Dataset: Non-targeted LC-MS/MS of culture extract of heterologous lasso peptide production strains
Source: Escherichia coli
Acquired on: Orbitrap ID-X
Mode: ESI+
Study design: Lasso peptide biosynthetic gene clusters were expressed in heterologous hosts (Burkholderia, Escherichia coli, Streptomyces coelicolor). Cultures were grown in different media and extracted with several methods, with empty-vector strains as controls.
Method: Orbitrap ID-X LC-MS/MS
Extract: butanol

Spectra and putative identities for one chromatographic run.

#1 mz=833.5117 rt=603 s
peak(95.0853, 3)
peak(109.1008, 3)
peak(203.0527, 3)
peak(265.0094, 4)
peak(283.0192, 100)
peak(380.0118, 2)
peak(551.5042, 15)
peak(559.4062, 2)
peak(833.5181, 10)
Not annotated.

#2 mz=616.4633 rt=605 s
peak(87.0439, 8) C4H7O2+
peak(89.0595, 100) C4H9O2+
peak(90.0630, 2)
peak(117.0909, 5) C6H13O2+
peak(133.0859, 60) C6H13O3+
peak(177.1125, 13) C8H17O4+
peak(188.0921, 3)
peak(221.1389, 4)
peak(283.1760, 2)
peak(313.2751, 13)
peak(415.2556, 5)
peak(417.2607, 2)
peak(459.2817, 20)
peak(532.3024, 3)
peak(616.4685, 2) precursor
Ion C30H66NO11+, likely [M+NH4]+ of C30H62O11; structure open. Likely class: Organooxygen compounds.
Possible structures for C30H62O11 [M+NH4]+ (probability): CCCCCCCCCCOCCOCCOCCOCCOCCOCCOCCOCCOCCOCCO, p=0.60; none of these, p=0.40

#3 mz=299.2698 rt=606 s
peak(57.0696, 8) C4H9+
peak(58.0287, 4)
peak(58.0649, 7) C3H8N+
peak(60.0441, 3)
peak(69.0694, 3)
peak(71.0853, 2)
peak(72.0440, 27) C3H6NO+
peak(81.0696, 2)
peak(83.0854, 3)
peak(86.0597, 100) C4H8NO+
peak(89.0708, 2)
peak(95.0854, 3)
peak(114.0549, 2)
peak(226.2533, 9) C15H32N+ (loss of C2H3NO2)
peak(243.2794, 6) C15H35N2+ (loss of C2O2)
peak(253.2644, 4)
peak(254.2173, 3)
peak(254.2479, 75) C16H32NO+ (loss of CH3NO)
peak(271.2751, 14) C16H35N2O+ (loss of CO)
peak(281.2594, 5) C17H33N2O+ (loss of H2O)
Ion formula C17H35N2O2+; adduct and structure open.

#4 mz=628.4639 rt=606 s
peak(81.0695, 2)
peak(87.0437, 6) C4H7O2+
peak(89.0593, 100) C4H9O2+
peak(109.1005, 2)
peak(131.0698, 2)
peak(133.0854, 63) C6H13O3+
peak(177.1118, 13) C8H17O4+
peak(197.1895, 10) C13H25O+
peak(221.1382, 4)
peak(327.2022, 3)
peak(371.2286, 2)
peak(415.2540, 32) C18H39O10+
Ion C31H66NO11+, likely [M+NH4]+ of C31H62O11; structure open.

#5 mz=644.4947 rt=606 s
peak(87.0438, 8) C4H7O2+
peak(89.0595, 100) C4H9O2+
peak(131.0700, 2)
peak(133.0858, 66) C6H13O3+
peak(177.1122, 13) C8H17O4+
peak(221.1391, 4)
peak(239.1503, 2)
peak(283.1755, 3)
peak(415.2554, 3)
peak(459.2817, 27)
peak(644.5002, 2) precursor
Ion C32H70NO11+, likely [M+NH4]+ of C32H66O11; structure open. Likely class: Organooxygen compounds.
Possible structures for C32H66O11 [M+NH4]+ (probability): CCCCCCCCCCCCOCCOCCOCCOCCOCCOCCOCCOCCOCCOCCO, p=0.37; CC(C)CC(C)CC(CC(C)C)OCCOCCOCCOCCOCCOCCOCCOCCOCCOCCO, p=0.06; CCCCCCCCCCC(C)OCCOCCOCCOCCOCCOCCOCCOCCOCCOCCO (in silico), p=0.04; none of these, p=0.53

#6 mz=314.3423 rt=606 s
peak(58.0651, 100) C3H8N+
peak(62.0600, 10) C2H8NO+
peak(67.0544, 3)
peak(69.0699, 5) C5H9+
peak(71.0855, 9) C5H11+
peak(72.0888, 4)
peak(81.0696, 6) C6H9+
peak(83.0856, 4)
peak(85.1011, 5) C6H13+
peak(95.0855, 7) C7H11+
peak(100.0757, 41)
peak(101.0790, 17)
peak(110.1052, 3)
peak(254.2678, 9)
peak(255.2532, 7)
peak(286.2946, 7)
peak(296.3330, 5)
peak(314.3434, 25) precursor
Best ion formula, uncertain: C20H44NO+.
Possible structures for C20H43NO [M+H]+ (probability): Paecilaminol, CCC(C)CC(C)CCCCCCCCCCC(O)C(C)N, p=0.14; 1-(diethylamino)hexadecan-2-ol, CCCCCCCCCCCCCCC(O)CN(CC)CC, p=0.03; none of these, p=0.83

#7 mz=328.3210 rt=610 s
peak(71.0854, 11) C5H11+
peak(78.0794, 5)
peak(91.0541, 8) C7H7+
peak(104.0704, 100) C4H10NO2+
peak(328.3222, 80) precursor
Ion formula C20H42NO2+; adduct and structure open.
Possible structures for C20H41NO2 [M+H]+ (probability): carboxymethyl-hexadecyl-dimethylazanium, CCCCCCCCCCCCCCCC[N+](C)(C)CC(=O)[O-], p=0.43; none of these, p=0.57

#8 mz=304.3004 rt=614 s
peak(58.0651, 38) C3H8N+
peak(91.0541, 100) C7H7+
peak(212.2374, 25) C14H30N+ (loss of C7H8)
peak(304.3000, 28) precursor
Benzododecinium, CCCCCCCCCCCC[N+](C)(C)Cc1ccccc1 or a close isomer (C21H38N, [M]+). Likely class: Benzene and substituted derivatives.
Possible structures for C21H38N [M]+ (probability): Benzododecinium, CCCCCCCCCCCC[N+](C)(C)Cc1ccccc1, p=0.97; none of these, p=0.03

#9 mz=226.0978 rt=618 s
peak(55.0541, 5)
peak(57.0698, 5)
peak(65.0383, 3) C5H5+ (loss of C8H7N3O)
peak(67.0541, 2)
peak(69.0697, 4)
peak(70.0651, 3)
peak(72.0443, 16)
peak(77.0384, 8) C6H5+ phenyl
peak(79.0541, 65) C6H7+ (loss of C7H5N3O)
peak(81.0699, 2)
peak(92.0492, 3) C6H6N+ (loss of C7H6N2O)
peak(95.0489, 14) C6H7O+ (loss of C7H5N3)
peak(107.0490, 89) C7H7O+ from *c1cc(C)ccc1O
peak(117.9795, 3)
peak(120.0555, 100) C6H6N3+ from *n1nc2ccccc2n1
peak(125.0599, 4)
peak(125.0707, 3)
peak(134.0969, 3)
peak(155.0735, 2)
peak(183.0686, 5)
peak(226.0981, 27) precursor
[M+H]+, C13H11N3O, Cc1ccc(O)c(-n2nc3ccccc3n2)c1, Drometrizole [level 2]

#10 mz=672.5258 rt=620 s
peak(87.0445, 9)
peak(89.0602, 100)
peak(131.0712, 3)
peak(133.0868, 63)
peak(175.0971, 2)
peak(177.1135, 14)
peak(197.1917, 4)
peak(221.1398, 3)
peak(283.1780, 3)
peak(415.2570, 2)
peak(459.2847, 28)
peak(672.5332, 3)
Not annotated.

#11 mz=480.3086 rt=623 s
peak(69.0695, 6) C5H9+
peak(81.0694, 7) C6H9+
peak(83.0850, 6) C6H11+
peak(89.0593, 3)
peak(91.0538, 3)
peak(95.0851, 8) C7H11+
peak(97.1008, 3)
peak(98.9836, 2)
peak(109.1007, 29) C8H13+
peak(121.1008, 3)
peak(127.1112, 42) C8H15O+
peak(133.0853, 2)
peak(135.1163, 2)
peak(155.0099, 8) C3H8O5P+
peak(198.0522, 2)
peak(216.0634, 3)
peak(265.2524, 5) C18H33O+
peak(308.2948, 10) C20H38NO+ (loss of C3H9O6P)
peak(339.2891, 100) C21H39O3+ (loss of C2H8NO4P)
Lipid: LPE 18:1 (C23H46NO7P, [M+H]+).

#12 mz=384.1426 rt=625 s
peak(91.0538, 38) C7H7+
peak(119.0488, 6) C8H7O+
peak(238.0475, 6) C12H7F3NO+ from *c1ccc(Oc2ccc(C(F)(F)F)cn2)cc1
peak(254.0432, 3)
peak(254.0787, 20) C13H11F3NO+ (loss of C6H10O3)
peak(255.0502, 9)
peak(256.0585, 4) C12H9F3NO2+ from *Oc1ccc(Oc2ccc(C(F)(F)F)cn2)cc1
peak(282.0740, 100) C14H11F3NO2+ from *C(C)Oc1ccc(Oc2ccc(C(F)(F)F)cn2)cc1
peak(328.0795, 24) C15H13F3NO4+ from *OC(=O)C(C)Oc1ccc(Oc2ccc(C(F)(F)F)cn2)cc1
peak(384.1419, 6) precursor
C19H20F3NO4, [M+H]+, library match (level 2). SMILES CCCCOC(=O)C(C)Oc1ccc(Oc2ccc(C(F)(F)F)cn2)cc1

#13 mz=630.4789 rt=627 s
peak(87.0439, 7) C4H7O2+
peak(89.0596, 100) C4H9O2+
peak(131.0702, 2)
peak(133.0858, 61) C6H13O3+
peak(177.1122, 13) C8H17O4+
peak(221.1385, 3)
peak(283.1759, 2)
peak(371.2275, 3)
peak(415.2541, 3)
peak(459.2796, 26) C20H43O11+ (loss of C11H25N)
peak(630.4764, 2) precursor
Ion C31H68NO11+, likely [M+NH4]+ of C31H64O11; structure open. Likely class: Organooxygen compounds.
Possible structures for C31H64O11 [M+NH4]+ (probability): CCCCCCCCCCCOCCOCCOCCOCCOCCOCCOCCOCCOCCOCCO, p=0.13; CCCCCCCCCC(C)OCCOCCOCCOCCOCCOCCOCCOCCOCCOCCO (in silico), p=0.03; none of these, p=0.84

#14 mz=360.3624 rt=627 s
peak(61.0110, 3)
peak(67.9874, 2)
peak(91.0547, 100) C7H7+
peak(94.0597, 2)
peak(268.3027, 29)
peak(360.3661, 46) precursor
Ion formula C25H46N+; adduct and structure open. Likely class: Benzene and substituted derivatives.

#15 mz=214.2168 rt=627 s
peak(55.0540, 2)
peak(57.0697, 100) C4H9+ (loss of C9H19NO)
peak(71.0852, 21) C5H11+ (loss of C8H17NO)
peak(85.1008, 5) C6H13+ (loss of C7H15NO)
peak(214.2167, 37) precursor
Ion formula C13H28NO+; adduct and structure open.

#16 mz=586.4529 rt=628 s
peak(87.0440, 6) C4H7O2+
peak(89.0596, 100) C4H9O2+
peak(133.0859, 64) C6H13O3+
peak(177.1122, 13) C8H17O4+
peak(221.1386, 4)
peak(283.1760, 2)
peak(327.2021, 3)
peak(371.2278, 4)
peak(415.2541, 30) C18H39O10+ (loss of C11H25N)
Ion C29H64NO10+, likely [M+NH4]+ of C29H60O10; structure open. Likely class: Organooxygen compounds.
Possible structures for C29H60O10 [M+NH4]+ (probability): CCCCCCCCCCCOCCOCCOCCOCCOCCOCCOCCOCCOCCO, p=0.17; CCCCCCCCCC(C)OCCOCCOCCOCCOCCOCCOCCOCCOCCO (in silico), p=0.05; none of these, p=0.78

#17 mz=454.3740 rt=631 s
peak(87.0438, 2)
peak(89.0593, 100) C4H9O2+
peak(133.0854, 54) C6H13O3+
peak(151.0961, 3)
peak(177.1118, 11) C8H17O4+
peak(195.1223, 5) C8H19O5+
peak(239.1487, 9) C10H23O6+
peak(283.1751, 51) C12H27O7+ (loss of C11H25N)
peak(313.2739, 2)
Ion C23H52NO7+, likely [M+NH4]+ of C23H48O7; structure open. Likely class: Organooxygen compounds.
Possible structures for C23H48O7 [M+NH4]+ (probability): CCCCCCCCCCCOCCOCCOCCOCCOCCOCCO, p=0.13; CCCCCCCCCC(C)OCCOCCOCCOCCOCCOCCO (in silico), p=0.11; CCCCCCC(CCCC)OCCOCCOCCOCCOCCOCCO, p=0.03; CCCCCCCCC(CC)OCCOCCOCCOCCOCCOCCO (in silico), p=0.03; none of these, p=0.70

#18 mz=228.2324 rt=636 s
peak(55.0540, 4) C4H7+ (loss of C10H23NO)
peak(57.0332, 1)
peak(57.0696, 35) C4H9+ (loss of C10H21NO)
peak(67.0539, 2) C5H7+ (loss of C9H23NO)
peak(69.0695, 2) C5H9+ (loss of C9H21NO)
peak(71.0488, 1)
peak(71.0852, 6) C5H11+ (loss of C9H19NO)
peak(72.0440, 12) C3H6NO+ (loss of C11H24)
peak(74.0597, 5) C3H8NO+ (loss of C11H22)
peak(81.0695, 2) C6H9+ (loss of C8H21NO)
peak(83.0850, 1)
peak(85.1008, 2) C6H13+ (loss of C8H17NO)
peak(86.0597, 1) C4H8NO+ (loss of C10H22)
peak(86.0961, 1)
peak(88.0753, 15) C4H10NO+ (loss of C10H20)
peak(95.0852, 3) C7H11+ (loss of C7H19NO)
peak(100.0751, 1)
peak(102.0910, 17) C5H12NO+ (loss of C9H18)
peak(116.1066, 14) C6H14NO+ (loss of C8H16)
peak(130.1223, 6) C7H16NO+ (loss of C7H14)
peak(144.1380, 2) C8H18NO+ (loss of C6H12)
peak(228.2323, 100) precursor
Tetradecanamide, CCCCCCCCCCCCCC(N)=O or a close isomer (C14H29NO, [M+H]+). Likely class: Fatty Acyls.
Possible structures for C14H29NO [M+H]+ (probability): Tetradecanamide, CCCCCCCCCCCCCC(N)=O, p=0.91; none of these, p=0.09

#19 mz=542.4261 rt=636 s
peak(71.0853, 8) C5H11+
peak(73.0646, 3) C4H9O+
peak(85.1010, 7) C6H13+
peak(87.0438, 5) C4H7O2+
peak(89.0595, 100) C4H9O2+
peak(117.0909, 4) C6H13O2+
peak(133.0859, 52) C6H13O3+
peak(177.1122, 11) C8H17O4+
peak(195.1225, 2) C8H19O5+
peak(221.1384, 2) C10H21O5+
peak(239.1491, 2) C10H23O6+
peak(243.2323, 3) C15H31O2+
peak(283.1759, 3)
peak(327.2026, 7)
peak(328.2057, 2)
peak(329.2080, 3)
peak(371.2291, 12)
peak(525.4016, 3)
peak(542.4262, 7) precursor
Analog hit: Polidocanol | CCCCCCCCCCCCOCCOCCOCCOCCOCCOCCOCCOCCOCCO | [M+NH4]+ | delta -58.0419 | -C3H6O. Likely C27H56O9, observed as [M+NH4]+. Treat the relationship as a lead only.

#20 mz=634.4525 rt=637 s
peak(85.1010, 7) C6H13+ from *CCCCCC
peak(87.0439, 38) C4H7O2+
peak(89.0595, 100) C4H9O2+ from *CCOCCO
peak(91.0540, 13) C7H7+ benzyl/tropylium
peak(121.0647, 13) C8H9O+
peak(131.0704, 7) C6H11O3+
peak(133.0859, 64) C6H13O3+ from *CCOCCOCCO
peak(147.0806, 9) C10H11O+
peak(149.0962, 4) C10H13O+
peak(165.0910, 9) C10H13O2+
peak(175.0969, 5) C8H15O4+
peak(177.1123, 13) C8H17O4+ from *CCOCCOCCOCCO
peak(209.1176, 5) C12H17O3+
peak(221.1385, 3) C10H21O5+ from *CCOCCOCCOCCOCCO
peak(239.1495, 18)
peak(247.2064, 24)
peak(273.2239, 3)
peak(291.2331, 34)
peak(335.2582, 5) C21H35O3+ from *CCOCCOCCOc1ccc(CCCCCCCCC)cc1
peak(493.4269, 3)
peak(617.4283, 6)
peak(634.4557, 10) precursor
Level 2: Nonoxynol-9 | C33H60O10 | [M+NH4]+ | CCCCCCCCCc1ccc(OCCOCCOCCOCCOCCOCCOCCOCCOCCO)cc1 Regioisomers cannot be ruled out by MS2. (Benzenoids / Phenol ethers)

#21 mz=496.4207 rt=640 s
peak(81.0694, 3)
peak(87.0436, 3)
peak(89.0593, 100)
peak(95.0850, 3)
peak(133.0854, 60)
peak(167.9933, 3)
peak(177.1117, 12)
peak(195.1221, 6) C8H19O5+
peak(197.1895, 3)
peak(239.1485, 6) C10H23O6+
peak(283.1748, 67) C12H27O7+
peak(293.1928, 2)
peak(355.2836, 16)
Ion C26H58NO7+, likely [M+NH4]+ of C26H54O7; structure open. Likely class: Organooxygen compounds.
Possible structures for C26H54O7 [M+NH4]+ (probability): 3,6,9,12,15,18-Hexaoxadotriacontan-1-ol, CCCCCCCCCCCCCCOCCOCCOCCOCCOCCOCCO, p=0.30; CCCCCCCCCCCCC(C)OCCOCCOCCOCCOCCOCCO (in silico), p=0.07; none of these, p=0.63

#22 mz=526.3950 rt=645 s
peak(87.0440, 7) C4H7O2+
peak(89.0596, 100) C4H9O2+
peak(103.0389, 14) C4H7O3+
peak(131.0703, 2)
peak(133.0859, 68) C6H13O3+
peak(177.1122, 12) C8H17O4+
peak(221.1387, 4)
peak(239.1492, 5) C10H23O6+
peak(283.1756, 5) C12H27O7+
peak(327.2014, 53) C14H31O8+ (loss of C12H25NO)
peak(341.1809, 6) C14H29O9+ (loss of C12H27N)
Ion C26H56NO9+, likely [M+NH4]+ of C26H52O9; structure open.

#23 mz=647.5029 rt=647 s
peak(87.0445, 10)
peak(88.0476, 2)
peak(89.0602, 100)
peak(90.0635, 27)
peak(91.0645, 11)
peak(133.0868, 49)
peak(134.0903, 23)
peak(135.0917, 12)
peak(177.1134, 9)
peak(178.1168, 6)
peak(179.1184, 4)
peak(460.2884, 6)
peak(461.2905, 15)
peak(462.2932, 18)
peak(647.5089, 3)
Unassigned.

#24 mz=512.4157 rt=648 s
peak(87.0440, 3)
peak(89.0596, 100) C4H9O2+
peak(133.0859, 70) C6H13O3+
peak(177.1122, 12) C8H17O4+
peak(221.1386, 3)
peak(239.1491, 5) C10H23O6+
peak(283.1756, 5) C12H27O7+
peak(327.2014, 60) C14H31O8+ (loss of C12H27N)
Ion C26H58NO8+, likely [M+NH4]+ of C26H54O8; structure open. Likely class: Organooxygen compounds.
Possible structures for C26H54O8 [M+NH4]+ (probability): Dodecylheptaglycol, CCCCCCCCCCCCOCCOCCOCCOCCOCCOCCOCCO, p=0.30; CCCCCCCCCCC(C)OCCOCCOCCOCCOCCOCCOCCO (in silico), p=0.05; none of these, p=0.65

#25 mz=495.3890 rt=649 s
peak(87.0439, 3)
peak(89.0595, 100) C4H9O2+
peak(133.0859, 54) C6H13O3+
peak(177.1123, 9) C8H17O4+
peak(239.1495, 3)
peak(283.1760, 3)
peak(327.2026, 12)
peak(354.3091, 3)
Ion C26H55O8+, likely [M+H]+ of C26H54O8; structure open. Likely class: Organooxygen compounds.
Possible structures for C26H54O8 [M+H]+ (probability): Dodecylheptaglycol, CCCCCCCCCCCCOCCOCCOCCOCCOCCOCCOCCO, p=0.45; CCCCCCCC(CCCC)OCCOCCOCCOCCOCCOCCOCCO, p=0.04; CCCCCCCCCCC(C)OCCOCCOCCOCCOCCOCCOCCO (in silico), p=0.03; none of these, p=0.48
